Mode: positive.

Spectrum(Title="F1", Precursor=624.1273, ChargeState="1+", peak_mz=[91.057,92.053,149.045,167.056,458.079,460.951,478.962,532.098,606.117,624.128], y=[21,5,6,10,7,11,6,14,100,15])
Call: Ion C28H21F3N7O5S+; neutral C28H20F3N7O5S, RDBE 21; structure open. Retention 10.2 min.
Fragment ions: 91.057 C4H11S+; 92.053 C3H10NS+; 606.117 C28H19F3N7O4S+ (H2O lost); 624.128 C28H21F3N7O5S+ precursor

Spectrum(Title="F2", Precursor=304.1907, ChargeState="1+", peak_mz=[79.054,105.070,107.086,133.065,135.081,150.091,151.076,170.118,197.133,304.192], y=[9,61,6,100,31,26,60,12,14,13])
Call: Ion formula C18H26NO3+; adduct and structure open. Confidence 1.00. Retention 7.6 min.
Fragment ions: 79.054 C6H7+; 105.070 C8H9+; 107.086 C8H11+; 133.065 C9H9O+; 135.081 C9H11O+; 150.091 C9H12NO+; 151.076 C9H11O2+; 170.118 C9H16NO2+; 197.133 C15H17+; 304.192 C18H26NO3+ precursor

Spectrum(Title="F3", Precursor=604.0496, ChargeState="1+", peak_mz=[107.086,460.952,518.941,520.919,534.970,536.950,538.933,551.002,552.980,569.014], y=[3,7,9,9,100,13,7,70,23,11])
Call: No confident match or formula. Retention 9.9 min.

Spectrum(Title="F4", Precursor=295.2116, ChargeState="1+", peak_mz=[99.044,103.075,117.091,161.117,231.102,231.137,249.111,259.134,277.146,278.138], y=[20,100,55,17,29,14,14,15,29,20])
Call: Ion C14H31O6+, likely [M+H]+ of C14H30O6; structure open. Confidence 0.92. Retention 4.9 min.
Fragment ions: 99.044 C5H7O2+; 103.075 C5H11O2+; 117.091 C6H13O2+; 161.117 C8H17O3+

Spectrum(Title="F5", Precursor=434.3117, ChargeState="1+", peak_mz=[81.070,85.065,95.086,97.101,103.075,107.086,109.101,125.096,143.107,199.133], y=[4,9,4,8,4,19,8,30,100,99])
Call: Ion C22H44NO7+, likely [M+NH4]+ of C22H40O7; structure open. Confidence 0.90. Retention 9.9 min.
Fragment ions: 81.070 C6H9+; 85.065 C5H9O+; 95.086 C7H11+; 97.101 C7H13+; 103.075 C5H11O2+; 107.086 C8H11+; 109.101 C8H13+; 125.096 C8H13O+; 143.107 C8H15O2+; 199.133 C11H19O3+

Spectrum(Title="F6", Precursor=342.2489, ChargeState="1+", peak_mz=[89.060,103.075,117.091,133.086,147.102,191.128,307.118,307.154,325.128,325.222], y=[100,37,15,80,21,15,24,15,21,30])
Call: Ion C15H36NO7+, likely [M+NH4]+ of C15H32O7; structure open. Confidence 0.92. Retention 4.6 min.
Fragment ions: 89.060 C4H9O2+; 103.075 C5H11O2+; 117.091 C6H13O2+; 133.086 C6H13O3+; 147.102 C7H15O3+; 325.222 C15H33O7+ (NH3 lost)

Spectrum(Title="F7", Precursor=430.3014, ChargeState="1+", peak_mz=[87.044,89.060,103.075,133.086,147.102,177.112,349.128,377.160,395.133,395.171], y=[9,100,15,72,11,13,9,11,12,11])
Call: Ion C19H44NO9+, likely [M+NH4]+ of C19H40O9; structure open. Class: Organooxygen compounds. Confidence 0.98. Retention 5.1 min.
Fragment ions: 87.044 C4H7O2+; 89.060 C4H9O2+; 103.075 C5H11O2+; 133.086 C6H13O3+; 147.102 C7H15O3+; 177.112 C8H17O4+

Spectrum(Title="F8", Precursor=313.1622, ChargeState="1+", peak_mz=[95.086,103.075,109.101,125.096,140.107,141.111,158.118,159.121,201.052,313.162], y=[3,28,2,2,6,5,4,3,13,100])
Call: Ion C14H26NaO6+, likely [M+Na]+ of C14H26O6; structure open. This ion alone may not settle the call. Confidence 0.91. Retention 7.1 min.
Fragment ions: 95.086 C7H11+; 103.075 C5H11O2+; 109.101 C8H13+; 125.096 C8H13O+; 313.162 C14H26NaO6+ precursor

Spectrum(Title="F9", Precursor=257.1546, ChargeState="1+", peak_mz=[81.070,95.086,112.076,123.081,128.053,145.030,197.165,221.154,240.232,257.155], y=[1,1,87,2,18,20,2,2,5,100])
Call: No confident match or formula. Retention 8.2 min.

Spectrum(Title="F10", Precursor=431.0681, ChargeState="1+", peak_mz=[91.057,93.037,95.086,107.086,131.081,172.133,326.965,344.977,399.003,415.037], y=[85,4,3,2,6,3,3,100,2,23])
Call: Not annotated. Retention 9.7 min.

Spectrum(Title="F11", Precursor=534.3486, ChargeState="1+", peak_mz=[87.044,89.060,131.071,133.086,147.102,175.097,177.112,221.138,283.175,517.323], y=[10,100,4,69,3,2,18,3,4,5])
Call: Ion C23H52NO12+, likely [M+NH4]+ of C23H48O12; structure open. Class: Organooxygen compounds. Confidence 0.99. Retention 4.7 min.
Candidates for C23H48O12 [M+NH4]+, with the chance of each: CC(O)COCCOCCOCCOCCOCCOCCOCCOCCOCCOCCO, p=0.30; COCCOCCOCCOCCOCCOCCOCCOCCOCCOCCOCCO, p=0.28; OCCCOCCOCCOCCOCCOCCOCCOCCOCCOCCOCCO, p=0.12; CC(CO)OCCOCCOCCOCCOCCOCCOCCOCCOCCOCCO (in silico), p=0.03; not listed, p=0.27
Fragment ions: 87.044 C4H7O2+; 89.060 C4H9O2+; 133.086 C6H13O3+; 177.112 C8H17O4+; 517.323 C23H49O12+ (NH3 lost)

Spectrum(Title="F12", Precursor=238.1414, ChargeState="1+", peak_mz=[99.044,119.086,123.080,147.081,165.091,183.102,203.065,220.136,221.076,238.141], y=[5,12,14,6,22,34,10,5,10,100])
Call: Ion formula C11H21NNaO3+; adduct and structure open. This ion alone may not settle the call. Confidence 0.97. Retention 5.9 min.
Fragment ions: 99.044 C5H7O2+; 119.086 C9H11+; 123.080 C8H11O+; 147.081 C10H11O+ (CH10NNaO2 lost); 165.091 C10H13O2+ (CH8NNaO lost); 183.102 C10H15O3+ (CH6NNa lost); 238.141 C11H21NNaO3+ precursor

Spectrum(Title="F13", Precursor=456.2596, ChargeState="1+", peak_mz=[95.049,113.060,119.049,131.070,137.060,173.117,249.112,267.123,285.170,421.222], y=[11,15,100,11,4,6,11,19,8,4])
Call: Ion C23H38NO8+, likely [M+NH4]+ of C23H34O8; structure open. Confidence 0.98. Retention 8.7 min.
Fragment ions: 95.049 C6H7O+; 113.060 C6H9O2+; 119.049 C8H7O+; 131.070 C6H11O3+; 137.060 C8H9O2+; 173.117 C9H17O3+; 249.112 C14H17O4+; 267.123 C14H19O5+; 285.170 C15H25O5+; 421.222 C23H33O7+ (H2O + NH3 lost)

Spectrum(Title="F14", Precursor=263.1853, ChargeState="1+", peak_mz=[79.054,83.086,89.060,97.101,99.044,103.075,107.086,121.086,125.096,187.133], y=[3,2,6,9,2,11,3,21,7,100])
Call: Ion C13H27O5+, likely [M+H]+ of C13H26O5; structure open. Class: Fatty Acyls. Confidence 0.99. Retention 6.4 min.
Candidates for C13H26O5 [M+H]+, with the chance of each: COCCOCCOC(=O)CCCCCCCO (in silico), p=0.17; not listed, p=0.83
Fragment ions: 89.060 C4H9O2+; 97.101 C7H13+; 103.075 C5H11O2+; 121.086 C5H13O3+; 125.096 C8H13O+; 187.133 C10H19O3+ (C3H8O2 lost)

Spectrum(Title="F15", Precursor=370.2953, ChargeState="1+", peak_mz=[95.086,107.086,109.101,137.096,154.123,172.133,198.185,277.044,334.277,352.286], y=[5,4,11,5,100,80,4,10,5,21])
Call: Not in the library, but it fragments like 3-hydroxylauroyl GABA (CCCCCCCCCC(O)CC(=O)NCCCC(=O)O) offset by +68.0626 = +C5H8. 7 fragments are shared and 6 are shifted. Formula C21H39NO4, [M+H]+. The scaffold is a hypothesis. Retention 9.2 min.
Fragment ions: 95.086 C7H11+; 107.086 C8H11+; 137.096 C9H13O+; 154.123 C9H16NO+; 172.133 C9H18NO2+; 352.286 C21H38NO3+ (H2O lost)

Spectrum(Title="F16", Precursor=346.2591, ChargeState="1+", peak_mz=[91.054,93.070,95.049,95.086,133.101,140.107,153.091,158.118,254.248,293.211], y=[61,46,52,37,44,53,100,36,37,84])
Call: Ion formula C18H36NO5+; adduct and structure open. Confidence 0.99. Retention 9.3 min.
Fragment ions: 91.054 C7H7+; 93.070 C7H9+; 95.049 C6H7O+; 95.086 C7H11+; 133.101 C10H13+; 153.091 C9H13O2+; 158.118 C8H16NO2+; 254.248 C16H32NO+ (C2H4O4 lost); 293.211 C18H29O3+ (2 H2O + NH3 lost)

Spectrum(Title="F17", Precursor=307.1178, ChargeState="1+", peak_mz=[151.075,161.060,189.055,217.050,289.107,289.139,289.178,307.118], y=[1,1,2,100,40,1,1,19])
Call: Ion C16H19O6+, likely [M+H]+ of C16H18O6; structure open. Confidence 0.94. Retention 6.8 min.
Fragment ions: 217.050 C12H9O4+ (C4H10O2 lost); 289.107 C16H17O5+ (H2O lost); 307.118 C16H19O6+ precursor

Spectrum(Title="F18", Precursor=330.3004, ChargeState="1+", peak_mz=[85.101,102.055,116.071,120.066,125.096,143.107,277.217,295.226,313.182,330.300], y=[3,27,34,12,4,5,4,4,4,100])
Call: Ion formula C19H40NO3+; adduct and structure open. Confidence 0.96. Retention 9.8 min.
Fragment ions: 85.101 C6H13+; 102.055 C4H8NO2+; 116.071 C5H10NO2+; 120.066 C4H10NO3+; 125.096 C8H13O+; 143.107 C8H15O2+; 330.300 C19H40NO3+ precursor

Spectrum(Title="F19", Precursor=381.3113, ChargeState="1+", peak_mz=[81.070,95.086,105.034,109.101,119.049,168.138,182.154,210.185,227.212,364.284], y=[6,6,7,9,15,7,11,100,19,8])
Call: Tentative composition C22H41N2O3+. Confidence 0.84. Retention 9.3 min.
Fragment ions: 81.070 C6H9+; 95.086 C7H11+; 105.034 C7H5O+; 109.101 C8H13+; 119.049 C8H7O+; 168.138 C10H18NO+; 182.154 C11H20NO+; 210.185 C13H24NO+; 227.212 C13H27N2O+

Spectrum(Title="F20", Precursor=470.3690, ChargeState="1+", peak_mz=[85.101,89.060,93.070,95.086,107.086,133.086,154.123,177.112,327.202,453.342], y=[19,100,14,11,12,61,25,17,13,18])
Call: Ion formula C23H52NO8+; adduct and structure open. Class: Organooxygen compounds. Confidence 1.00. Retention 10.1 min.
Fragment ions: 85.101 C6H13+; 89.060 C4H9O2+; 93.070 C7H9+; 95.086 C7H11+; 107.086 C8H11+; 133.086 C6H13O3+; 154.123 C9H16NO+; 177.112 C8H17O4+; 327.202 C14H31O8+; 453.342 C23H49O8+ (NH3 lost)

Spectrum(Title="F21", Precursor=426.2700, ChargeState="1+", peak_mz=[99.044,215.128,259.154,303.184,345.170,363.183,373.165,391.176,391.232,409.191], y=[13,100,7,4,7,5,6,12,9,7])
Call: Ion C19H40NO9+, likely [M+NH4]+ of C19H36O9; structure open. Confidence 0.98. Retention 6.4 min.
Fragment ions: 99.044 C5H7O2+; 215.128 C11H19O4+; 391.232 C19H35O8+ (H2O + NH3 lost)

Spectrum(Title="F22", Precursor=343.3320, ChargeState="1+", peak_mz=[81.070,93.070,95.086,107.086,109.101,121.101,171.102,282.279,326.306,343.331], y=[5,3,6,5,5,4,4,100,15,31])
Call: Ion C20H43N2O2+, likely [M+H]+ of C20H42N2O2; structure open. Confidence 0.97. Retention 9.8 min.
Fragment ions: 81.070 C6H9+; 95.086 C7H11+; 107.086 C8H11+; 109.101 C8H13+; 282.279 C18H36NO+ (C2H7NO lost); 326.306 C20H40NO2+ (NH3 lost); 343.331 C20H43N2O2+ precursor

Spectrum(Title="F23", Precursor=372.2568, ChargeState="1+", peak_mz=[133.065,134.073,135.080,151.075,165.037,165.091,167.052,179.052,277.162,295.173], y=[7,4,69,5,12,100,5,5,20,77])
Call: Tentative composition C20H38NO3S+. Confidence 0.55. Retention 10.3 min.
Fragment ions: 133.065 C9H9O+; 135.080 C9H11O+; 151.075 C9H11O2+; 165.037 C9H9OS+; 165.091 C10H13O2+; 167.052 C9H11OS+; 179.052 C10H11OS+; 277.162 C17H25OS+ (C3H13NO2 lost); 295.173 C17H27O2S+ (C3H11NO lost)

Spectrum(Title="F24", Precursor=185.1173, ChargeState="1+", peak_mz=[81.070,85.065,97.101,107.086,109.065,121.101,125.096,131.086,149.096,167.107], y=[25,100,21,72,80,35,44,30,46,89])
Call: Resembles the [M+H-H2O]+ spectrum of 3-hydroxy-4-decenoic acid (CCCCCC=CC(O)CC(=O)O, m/z 169.1223); the precursor differs by +O. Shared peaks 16, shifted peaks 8. Ion formula C10H17O3+. The link is tentative. Retention 4.2 min.
Fragment ions: 81.070 C6H9+; 85.065 C5H9O+; 107.086 C8H11+ (C2H6O3 lost); 109.065 C7H9O+ (C3H8O2 lost); 125.096 C8H13O+ (C2H4O2 lost); 131.086 C10H11+ (3 H2O lost); 149.096 C10H13O+ (2 H2O lost); 167.107 C10H15O2+ (H2O lost)

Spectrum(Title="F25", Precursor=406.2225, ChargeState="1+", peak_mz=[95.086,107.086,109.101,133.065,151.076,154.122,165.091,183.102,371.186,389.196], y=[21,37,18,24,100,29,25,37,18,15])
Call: Ion formula C22H32NO6+; adduct and structure open. Confidence 0.98. Retention 8.8 min.
Fragment ions: 95.086 C7H11+; 107.086 C8H11+; 109.101 C8H13+; 133.065 C9H9O+; 151.076 C9H11O2+; 154.122 C9H16NO+; 165.091 C10H13O2+; 183.102 C10H15O3+; 371.186 C22H27O5+ (H2O + NH3 lost); 389.196 C22H29O6+ (NH3 lost)

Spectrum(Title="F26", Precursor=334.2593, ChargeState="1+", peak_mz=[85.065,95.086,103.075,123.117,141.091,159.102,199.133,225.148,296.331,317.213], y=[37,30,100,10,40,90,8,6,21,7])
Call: Ion formula C17H36NO5+; adduct and structure open. This ion alone may not settle the call. Confidence 0.91. Retention 9.9 min.
Fragment ions: 85.065 C5H9O+; 95.086 C7H11+; 103.075 C5H11O2+; 123.117 C9H15+; 141.091 C8H13O2+; 159.102 C8H15O3+

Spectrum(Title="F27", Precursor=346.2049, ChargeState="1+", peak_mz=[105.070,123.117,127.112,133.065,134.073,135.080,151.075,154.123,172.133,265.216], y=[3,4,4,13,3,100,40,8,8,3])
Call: Ion C17H32NO4S+; neutral C17H31NO4S, RDBE 3; structure open. Retention 9.8 min.
Fragment ions: 123.117 C9H15+; 127.112 C8H15O+; 133.065 C9H9O+; 135.080 C9H11O+; 151.075 C9H11O2+; 154.123 C9H16NO+; 172.133 C9H18NO2+

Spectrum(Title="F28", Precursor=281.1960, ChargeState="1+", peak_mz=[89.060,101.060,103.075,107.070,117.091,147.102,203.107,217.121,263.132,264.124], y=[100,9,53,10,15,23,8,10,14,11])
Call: Ion C13H29O6+, likely [M+H]+ of C13H28O6; structure open. Class: Organooxygen compounds. Confidence 0.97. Retention 4.3 min.
Fragment ions: 89.060 C4H9O2+; 101.060 C5H9O2+; 103.075 C5H11O2+; 107.070 C4H11O3+; 117.091 C6H13O2+; 147.102 C7H15O3+

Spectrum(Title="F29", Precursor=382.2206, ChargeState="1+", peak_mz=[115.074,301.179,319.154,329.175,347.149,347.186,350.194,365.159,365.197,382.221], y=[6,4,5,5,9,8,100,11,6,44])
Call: Ion formula C18H33NNaO6+; adduct and structure open. This ion alone may not settle the call. Confidence 0.93. Retention 6.7 min.
Fragment ions: 350.194 C17H29NNaO5+ (CH4O lost); 382.221 C18H33NNaO6+ precursor

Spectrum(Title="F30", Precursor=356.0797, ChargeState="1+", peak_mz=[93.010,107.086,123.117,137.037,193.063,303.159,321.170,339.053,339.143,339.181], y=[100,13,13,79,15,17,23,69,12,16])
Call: Ion C11H25Cl3NO5+, likely [M+NH4]+ of C11H21Cl3O5; structure open. Class: Glycerolipids. Confidence 0.95. Retention 6.5 min.
Fragment ions: 93.010 C3H6ClO+; 107.086 C8H11+; 123.117 C9H15+; 137.037 C5H10ClO2+; 193.063 C8H14ClO3+; 339.053 C11H22Cl3O5+ (NH3 lost)

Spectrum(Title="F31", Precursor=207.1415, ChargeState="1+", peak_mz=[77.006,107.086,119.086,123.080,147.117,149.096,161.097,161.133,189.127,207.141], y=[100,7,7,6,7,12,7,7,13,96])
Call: Ion formula C10H23O2S+; adduct and structure open. This ion alone may not settle the call. Confidence 0.98. Retention 7.3 min.
Fragment ions: 77.006 C2H5OS+; 107.086 C8H11+; 207.141 C10H23O2S+ precursor

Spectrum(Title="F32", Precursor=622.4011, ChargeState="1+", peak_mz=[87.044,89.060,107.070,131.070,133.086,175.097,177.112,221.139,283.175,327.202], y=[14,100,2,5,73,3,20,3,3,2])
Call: Ion C27H60NO14+, likely [M+NH4]+ of C27H56O14; structure open. Confidence 0.95. Retention 5.0 min.
Candidates for C27H56O14 [M+NH4]+, with the chance of each: COCCOCCOCCOCCOCCOCCOCCOCCOCCOCCOCCOCCOCCO, p=0.30; CC(O)COCCOCCOCCOCCOCCOCCOCCOCCOCCOCCOCCOCCO (in silico), p=0.04; not listed, p=0.66
Fragment ions: 87.044 C4H7O2+; 89.060 C4H9O2+; 131.070 C6H11O3+; 133.086 C6H13O3+; 177.112 C8H17O4+

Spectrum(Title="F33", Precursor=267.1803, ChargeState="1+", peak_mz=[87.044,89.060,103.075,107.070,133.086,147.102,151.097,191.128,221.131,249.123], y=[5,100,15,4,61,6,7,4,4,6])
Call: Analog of Tetraethyleneglycol monobutyl ether (CCCCOCCOCCOCCOCCO); mass difference +15.9949, +O. (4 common, 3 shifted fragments) So [M+H]+ of C12H26O6. Treat the relationship as a lead only. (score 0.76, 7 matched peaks). Retention 3.7 min.
Fragment ions: 87.044 C4H7O2+; 89.060 C4H9O2+; 103.075 C5H11O2+; 107.070 C4H11O3+; 133.086 C6H13O3+; 151.097 C6H15O4+

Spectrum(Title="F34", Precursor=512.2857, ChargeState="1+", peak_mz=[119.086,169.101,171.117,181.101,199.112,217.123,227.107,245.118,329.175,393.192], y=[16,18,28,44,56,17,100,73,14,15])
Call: Ion C26H42NO9+, likely [M+NH4]+ of C26H38O9; structure open. Confidence 1.00. Retention 10.0 min.
Fragment ions: 119.086 C9H11+; 169.101 C13H13+; 171.117 C13H15+; 181.101 C14H13+; 199.112 C14H15O+; 217.123 C14H17O2+; 227.107 C15H15O2+; 245.118 C15H17O3+; 393.192 C21H29O7+

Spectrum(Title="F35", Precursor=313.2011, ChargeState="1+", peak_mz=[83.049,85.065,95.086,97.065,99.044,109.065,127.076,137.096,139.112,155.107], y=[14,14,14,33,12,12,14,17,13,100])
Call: Ion formula C17H29O5+; adduct and structure open. Confidence 0.99. Retention 6.5 min.
Fragment ions: 83.049 C5H7O+; 85.065 C5H9O+; 95.086 C7H11+; 97.065 C6H9O+; 99.044 C5H7O2+; 109.065 C7H9O+; 127.076 C7H11O2+; 137.096 C9H13O+; 139.112 C9H15O+; 155.107 C9H15O2+

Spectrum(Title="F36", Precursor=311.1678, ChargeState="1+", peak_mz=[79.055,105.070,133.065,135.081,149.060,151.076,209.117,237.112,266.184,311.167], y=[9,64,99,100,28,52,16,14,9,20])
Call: Level 4: C17H27O3S+. Retention 9.5 min.
Fragment ions: 79.055 C6H7+; 105.070 C8H9+; 133.065 C9H9O+; 135.081 C9H11O+; 149.060 C9H9O2+; 151.076 C9H11O2+; 209.117 C12H17O3+; 311.167 C17H27O3S+ precursor

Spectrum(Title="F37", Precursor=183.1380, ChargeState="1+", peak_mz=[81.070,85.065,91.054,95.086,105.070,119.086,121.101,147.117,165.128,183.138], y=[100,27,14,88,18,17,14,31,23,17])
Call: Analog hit: 10-Hydroxydecanoic acid | O=C(O)CCCCCCCCCO | [M+H-H2O]+ | delta +12.0000 | +C. 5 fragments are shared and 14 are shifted. Ion formula C11H19O2+. The link is tentative. Retention 7.8 min.
Fragment ions: 81.070 C6H9+; 85.065 C5H9O+ (C6H10O lost); 91.054 C7H7+ (C4H12O2 lost); 95.086 C7H11+ (C4H8O2 lost); 105.070 C8H9+ (C3H10O2 lost); 119.086 C9H11+ (C2H8O2 lost); 121.101 C9H13+ (C2H6O2 lost); 147.117 C11H15+ (2 H2O lost); 165.128 C11H17O+ (H2O lost); 183.138 C11H19O2+ precursor

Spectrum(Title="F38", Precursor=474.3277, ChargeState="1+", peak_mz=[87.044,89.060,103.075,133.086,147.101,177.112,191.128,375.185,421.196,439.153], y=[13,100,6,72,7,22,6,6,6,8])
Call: Ion C21H48NO10+, likely [M+NH4]+ of C21H44O10; structure open. Class: Organooxygen compounds. Confidence 0.97. Retention 5.3 min.
Fragment ions: 87.044 C4H7O2+; 89.060 C4H9O2+; 103.075 C5H11O2+; 133.086 C6H13O3+; 147.101 C7H15O3+; 177.112 C8H17O4+; 191.128 C9H19O4+

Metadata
Source given for the study: environmental samples
Mass spectrometer: Q Exactive
Study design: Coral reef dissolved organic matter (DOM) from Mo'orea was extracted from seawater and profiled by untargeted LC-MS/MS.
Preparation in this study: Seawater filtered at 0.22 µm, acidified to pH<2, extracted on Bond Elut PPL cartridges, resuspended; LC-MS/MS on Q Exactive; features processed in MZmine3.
Material: seawater DOM (PPL extract)
Setting: coral reef, Mo'orea
Method: Q Exactive LC-MS/MS, PPL extract
Study: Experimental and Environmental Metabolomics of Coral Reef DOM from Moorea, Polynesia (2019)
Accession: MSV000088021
